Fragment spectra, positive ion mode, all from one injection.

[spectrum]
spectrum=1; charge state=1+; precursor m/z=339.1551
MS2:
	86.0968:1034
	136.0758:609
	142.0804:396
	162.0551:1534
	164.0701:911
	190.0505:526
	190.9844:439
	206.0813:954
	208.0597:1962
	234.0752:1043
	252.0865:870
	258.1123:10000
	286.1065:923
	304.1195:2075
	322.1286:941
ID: Ion formula probably C16H23N2O6+. (p = 0.74). Eluted at 5.5 min.
Peak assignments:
- m/z 86.0968 C5H12N+
- m/z 136.0758 C8H10NO+
- m/z 162.0551 C9H8NO2+
- m/z 164.0701 C9H10NO2+
- m/z 190.0505 C10H8NO3+
- m/z 206.0813 C11H12NO3+
- m/z 252.0865 C12H14NO5+
- m/z 258.1123 C15H16NO3+
- m/z 304.1195 C16H18NO5+
- m/z 322.1286 C16H20NO6+

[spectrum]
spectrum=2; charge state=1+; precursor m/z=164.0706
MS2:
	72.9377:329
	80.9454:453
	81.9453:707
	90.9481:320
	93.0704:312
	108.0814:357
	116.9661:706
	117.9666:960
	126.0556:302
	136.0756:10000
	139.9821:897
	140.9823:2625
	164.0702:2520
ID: The ion is C9H10NO2+. (p = 1.00). Eluted at 5.6 min.
Peak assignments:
- m/z 136.0756 C8H10NO+
- m/z 164.0702 C9H10NO2+ (precursor)

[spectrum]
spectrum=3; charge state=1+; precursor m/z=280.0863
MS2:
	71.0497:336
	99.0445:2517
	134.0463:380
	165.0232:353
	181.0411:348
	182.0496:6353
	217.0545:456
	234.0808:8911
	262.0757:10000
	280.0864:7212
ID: Ion C11H14N5O2S+, likely [M+H]+ of C11H13N5O2S; structure open. Class: Imidazopyrimidines. (p = 0.99). Eluted at 5.6 min.
Peak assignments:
- m/z 99.0445 C5H7O2+
- m/z 182.0496 C6H8N5S+
- m/z 217.0545 C10H9N4S+
- m/z 234.0808 C10H12N5S+
- m/z 262.0757 C11H12N5OS+
- m/z 280.0864 C11H14N5O2S+ (precursor)
Structure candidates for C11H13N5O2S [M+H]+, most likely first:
- CSc1nc(NCC=C(C)C(=O)O)c2[nH]cnc2n1 (in silico) (22%)
- none of these (78%)

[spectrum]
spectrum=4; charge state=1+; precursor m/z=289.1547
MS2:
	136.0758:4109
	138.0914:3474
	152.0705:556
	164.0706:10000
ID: The ion is C16H21N2O3+. (p = 1.00). Eluted at 5.7 min.
Peak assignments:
- m/z 136.0758 C8H10NO+
- m/z 138.0914 C8H12NO+
- m/z 152.0705 C8H10NO2+
- m/z 164.0706 C9H10NO2+

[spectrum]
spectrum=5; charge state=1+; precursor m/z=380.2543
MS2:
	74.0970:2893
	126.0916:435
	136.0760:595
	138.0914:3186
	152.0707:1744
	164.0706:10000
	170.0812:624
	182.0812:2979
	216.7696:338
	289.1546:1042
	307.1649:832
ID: Ion formula probably C20H34N3O4+. (p = 0.52). Eluted at 5.7 min.
Peak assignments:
- m/z 74.0970 C4H12N+
- m/z 126.0916 C7H12NO+
- m/z 136.0760 C8H10NO+
- m/z 138.0914 C8H12NO+
- m/z 152.0707 C8H10NO2+
- m/z 164.0706 C9H10NO2+
- m/z 170.0812 C8H12NO3+
- m/z 182.0812 C9H12NO3+
- m/z 307.1649 C16H23N2O4+
Structure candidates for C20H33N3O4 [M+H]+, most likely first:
- Celiprolol, CCN(CC)C(=O)Nc1ccc(OCC(O)CNC(C)(C)C)c(C(C)=O)c1 (22%)
- none of these (78%)

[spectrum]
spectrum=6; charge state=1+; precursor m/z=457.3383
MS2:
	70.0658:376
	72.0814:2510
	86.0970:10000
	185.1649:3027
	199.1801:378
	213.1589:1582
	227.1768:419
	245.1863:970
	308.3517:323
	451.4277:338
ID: Ion C23H45N4O5+, likely [M+H]+ of C23H44N4O5; structure open. (p = 0.98). Eluted at 5.7 min.
Peak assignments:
- m/z 72.0814 C4H10N+
- m/z 86.0970 C5H12N+
- m/z 185.1649 C10H21N2O+
- m/z 227.1768 C12H23N2O2+
- m/z 245.1863 C12H25N2O3+

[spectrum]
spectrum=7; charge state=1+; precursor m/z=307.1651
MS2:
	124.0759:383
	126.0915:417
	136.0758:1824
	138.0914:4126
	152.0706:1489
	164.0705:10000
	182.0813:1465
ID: The ion is C16H23N2O4+. (p = 0.99). Eluted at 5.7 min.
Peak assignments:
- m/z 126.0915 C7H12NO+
- m/z 136.0758 C8H10NO+
- m/z 138.0914 C8H12NO+
- m/z 152.0706 C8H10NO2+
- m/z 164.0705 C9H10NO2+
- m/z 182.0813 C9H12NO3+

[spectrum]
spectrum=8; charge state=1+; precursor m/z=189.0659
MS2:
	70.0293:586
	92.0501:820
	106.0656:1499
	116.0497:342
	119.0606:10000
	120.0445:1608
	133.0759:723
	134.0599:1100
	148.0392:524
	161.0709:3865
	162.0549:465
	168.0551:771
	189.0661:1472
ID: The ion is C10H9N2O2+. (p = 1.00). Eluted at 5.7 min.
Peak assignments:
- m/z 70.0293 C3H4NO+
- m/z 92.0501 C6H6N+
- m/z 106.0656 C7H8N+
- m/z 119.0606 C7H7N2+
- m/z 120.0445 C7H6NO+
- m/z 133.0759 C8H9N2+
- m/z 134.0599 C8H8NO+
- m/z 148.0392 C8H6NO2+
- m/z 161.0709 C9H9N2O+
- m/z 162.0549 C9H8NO2+
- m/z 189.0661 C10H9N2O2+ (precursor)

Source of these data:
Source: Tolypothrix tenuis SAG 94.79
MS platform: Q Exactive HF
Extract: solid phase extraction
Material: culture supernatant
Setting: shaking flask culture
Dataset: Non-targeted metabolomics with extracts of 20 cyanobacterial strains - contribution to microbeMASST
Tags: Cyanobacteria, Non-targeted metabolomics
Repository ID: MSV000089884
